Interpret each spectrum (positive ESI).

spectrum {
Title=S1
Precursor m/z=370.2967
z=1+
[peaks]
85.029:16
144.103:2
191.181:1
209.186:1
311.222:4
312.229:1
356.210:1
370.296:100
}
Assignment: Level 3: CAR 14:1 | C21H39NO4 | [M+H]+. RT = 7.3 min.
Annotated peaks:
85.029 C4H5O2+
144.103 C7H14NO2+
191.181 C14H23+
311.222 C18H31O4+ loss of C3H9N
370.296 C21H40NO4+ (precursor)

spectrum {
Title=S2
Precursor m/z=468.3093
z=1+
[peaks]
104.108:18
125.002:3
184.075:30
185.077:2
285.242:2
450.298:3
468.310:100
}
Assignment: Lipid: LPC 14:0 (C22H46NO7P, [M+H]+). RT = 7.4 min.
Annotated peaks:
104.108 C5H14NO+
184.075 C5H15NO4P+
450.298 C22H45NO6P+ loss of H2O
468.310 C22H47NO7P+ (precursor)

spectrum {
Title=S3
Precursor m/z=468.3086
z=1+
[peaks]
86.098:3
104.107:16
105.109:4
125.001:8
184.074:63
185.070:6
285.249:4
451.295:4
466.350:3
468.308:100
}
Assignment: LPC 14:0, C22H46NO7P, [M+H]+; lysophosphatidylcholine by its class-specific fragments. RT = 7.5 min.
Annotated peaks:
104.107 C5H14NO+
125.001 C2H6O4P+
184.074 C5H15NO4P+
468.308 C22H47NO7P+ (precursor)

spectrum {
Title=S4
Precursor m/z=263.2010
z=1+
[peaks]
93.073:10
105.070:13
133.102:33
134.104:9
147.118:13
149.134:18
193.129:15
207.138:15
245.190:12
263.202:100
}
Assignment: Ion formula C17H27O2+; adduct and structure open. Confidence 1.00. RT = 7.5 min.
Annotated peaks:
105.070 C8H9+
133.102 C10H13+
147.118 C11H15+
149.134 C11H17+
207.138 C13H19O2+ loss of C4H8
245.190 C17H25O+ loss of H2O
263.202 C17H27O2+ (precursor)

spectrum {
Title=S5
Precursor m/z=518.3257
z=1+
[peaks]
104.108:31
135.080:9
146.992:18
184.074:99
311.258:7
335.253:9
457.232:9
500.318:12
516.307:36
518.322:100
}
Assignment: LPC 18:3, C26H48NO7P, [M+H]+; lysophosphatidylcholine by its class-specific fragments. RT = 7.5 min.
Annotated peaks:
104.108 C5H14NO+
184.074 C5H15NO4P+
311.258 C19H35O3+
500.318 C26H47NO6P+ loss of H2O
518.322 C26H49NO7P+ (precursor)

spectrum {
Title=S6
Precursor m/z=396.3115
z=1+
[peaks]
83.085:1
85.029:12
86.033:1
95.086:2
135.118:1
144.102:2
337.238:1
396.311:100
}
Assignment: [M+H]+ of CAR 16:2, C23H41NO4 (rule-based lipid annotation). RT = 7.6 min.
Annotated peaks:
83.085 C6H11+
85.029 C4H5O2+
95.086 C7H11+
135.118 C10H15+
144.102 C7H14NO2+
337.238 C20H33O4+ loss of C3H9N
396.311 C23H42NO4+ (precursor)

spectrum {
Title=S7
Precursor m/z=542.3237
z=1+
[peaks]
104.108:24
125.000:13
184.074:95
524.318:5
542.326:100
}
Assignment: Lipid: LPC 20:5 (C28H48NO7P, [M+H]+). RT = 7.6 min.
Annotated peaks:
104.108 C5H14NO+
125.000 C2H6O4P+
184.074 C5H15NO4P+
524.318 C28H47NO6P+ loss of H2O
542.326 C28H49NO7P+ (precursor)

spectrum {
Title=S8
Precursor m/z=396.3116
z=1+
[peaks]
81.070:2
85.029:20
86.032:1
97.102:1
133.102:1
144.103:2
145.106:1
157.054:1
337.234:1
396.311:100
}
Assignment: Ion formula C23H42NO4+; adduct and structure open. Confidence 1.00. RT = 7.6 min.
Annotated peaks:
81.070 C6H9+
85.029 C4H5O2+
97.102 C7H13+
133.102 C10H13+
144.103 C7H14NO2+
396.311 C23H42NO4+ (precursor)

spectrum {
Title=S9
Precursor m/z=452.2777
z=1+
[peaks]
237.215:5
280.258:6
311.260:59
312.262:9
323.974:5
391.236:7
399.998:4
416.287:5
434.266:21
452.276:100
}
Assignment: Level 3: LPE 16:1 | C21H42NO7P | [M+H]+. RT = 7.6 min.
Annotated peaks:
311.260 C19H35O3+
434.266 C21H41NO6P+ loss of H2O
452.276 C21H43NO7P+ (precursor)

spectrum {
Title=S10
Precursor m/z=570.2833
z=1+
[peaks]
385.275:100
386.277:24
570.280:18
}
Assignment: Ion formula C28H45NO9P+; adduct and structure open. Likely class: Glycerophospholipids. Confidence 1.00. RT = 7.8 min

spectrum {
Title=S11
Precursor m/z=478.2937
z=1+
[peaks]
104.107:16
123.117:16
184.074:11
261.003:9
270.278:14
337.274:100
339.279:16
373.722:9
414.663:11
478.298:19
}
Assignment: Ion formula C23H45NO7P+; adduct and structure open. Confidence 0.99. RT = 7.8 min.
Annotated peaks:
104.107 C5H14NO+
123.117 C9H15+
184.074 C5H15NO4P+
337.274 C21H37O3+
478.298 C23H45NO7P+ (precursor)

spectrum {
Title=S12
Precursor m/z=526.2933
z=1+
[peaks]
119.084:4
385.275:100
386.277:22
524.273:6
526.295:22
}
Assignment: Lipid: LPE 22:6 (C27H44NO7P, [M+H]+). RT = 7.8 min.
Annotated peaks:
385.275 C25H37O3+
526.295 C27H45NO7P+ (precursor)

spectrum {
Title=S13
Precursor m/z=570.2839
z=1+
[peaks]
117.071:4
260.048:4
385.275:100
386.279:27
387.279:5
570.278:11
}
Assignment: Ion formula C28H45NO9P+; adduct and structure open. Confidence 1.00. RT = 7.8 min.
Annotated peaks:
117.071 C9H9+
260.048 C13H11NO3P+

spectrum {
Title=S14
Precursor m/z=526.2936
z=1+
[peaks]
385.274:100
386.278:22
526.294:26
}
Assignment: LPE 22:6, C27H44NO7P, [M+H]+; lysophosphatidylethanolamine by its class-specific fragments. RT = 7.8 min.
Annotated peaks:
385.274 C25H37O3+
526.294 C27H45NO7P+ (precursor)

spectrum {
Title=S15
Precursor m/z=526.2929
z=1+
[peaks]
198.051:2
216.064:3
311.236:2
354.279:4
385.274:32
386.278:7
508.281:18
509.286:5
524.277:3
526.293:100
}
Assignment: LPE 22:6, C27H44NO7P, [M+H]+; lysophosphatidylethanolamine by its class-specific fragments. RT = 7.9 min.
Annotated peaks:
216.064 C5H15NO6P+
311.236 C15H36O4P+
526.293 C27H45NO7P+ (precursor)

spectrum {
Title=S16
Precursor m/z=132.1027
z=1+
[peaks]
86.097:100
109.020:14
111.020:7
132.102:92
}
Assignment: Likely formula C6H13NO2 ([M+H]+, ion C6H14NO2+). Confidence 0.97. RT = 8.1 min.
Annotated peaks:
86.097 C5H12N+ loss of CH2O2
132.102 C6H14NO2+ (precursor)
Structure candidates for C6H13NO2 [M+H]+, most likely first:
Leucine, CC(C)CC(N)C(=O)O: 35%
Isoleucine, CCC(C)C(N)C(=O)O: 9%
other: 56%

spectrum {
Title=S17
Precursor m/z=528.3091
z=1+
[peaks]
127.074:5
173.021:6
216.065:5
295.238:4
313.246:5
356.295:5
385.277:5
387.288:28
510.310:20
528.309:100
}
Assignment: LPE 22:5, C27H46NO7P, [M+H]+; lysophosphatidylethanolamine by its class-specific fragments. RT = 8.1 min.
Annotated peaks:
173.021 C3H10O6P+
356.295 C24H38NO+
385.277 C25H37O3+
528.309 C27H47NO7P+ (precursor)

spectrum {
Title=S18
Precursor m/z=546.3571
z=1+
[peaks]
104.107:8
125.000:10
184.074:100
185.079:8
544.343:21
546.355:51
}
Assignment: Level 3: LPC 20:3 | C28H52NO7P | [M+H]+. RT = 8.1 min.
Annotated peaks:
104.107 C5H14NO+
125.000 C2H6O4P+
184.074 C5H15NO4P+
546.355 C28H53NO7P+ (precursor)

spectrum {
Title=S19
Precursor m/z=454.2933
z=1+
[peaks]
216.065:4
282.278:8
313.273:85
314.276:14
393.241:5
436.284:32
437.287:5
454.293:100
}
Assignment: [M+H]+ of LPE 16:0, C21H44NO7P (rule-based lipid annotation). RT = 8.1 min.
Annotated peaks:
216.065 C5H15NO6P+
393.241 C19H38O6P+ loss of C2H7NO
436.284 C21H43NO6P+ loss of H2O
454.293 C21H45NO7P+ (precursor)

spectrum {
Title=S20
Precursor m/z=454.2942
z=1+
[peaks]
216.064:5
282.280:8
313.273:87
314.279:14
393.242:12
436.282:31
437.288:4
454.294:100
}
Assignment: [M+H]+ of LPE 16:0, C21H44NO7P (rule-based lipid annotation). RT = 8.2 min.
Annotated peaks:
216.064 C5H15NO6P+
282.280 C18H36NO+
313.273 C19H37O3+
393.242 C19H38O6P+ loss of C2H7NO
436.282 C21H43NO6P+ loss of H2O
454.294 C21H45NO7P+ (precursor)

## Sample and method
Organism: Mus musculus
MS platform: maXis
Material: placenta
Title: CalTech murine model autism study
Accession: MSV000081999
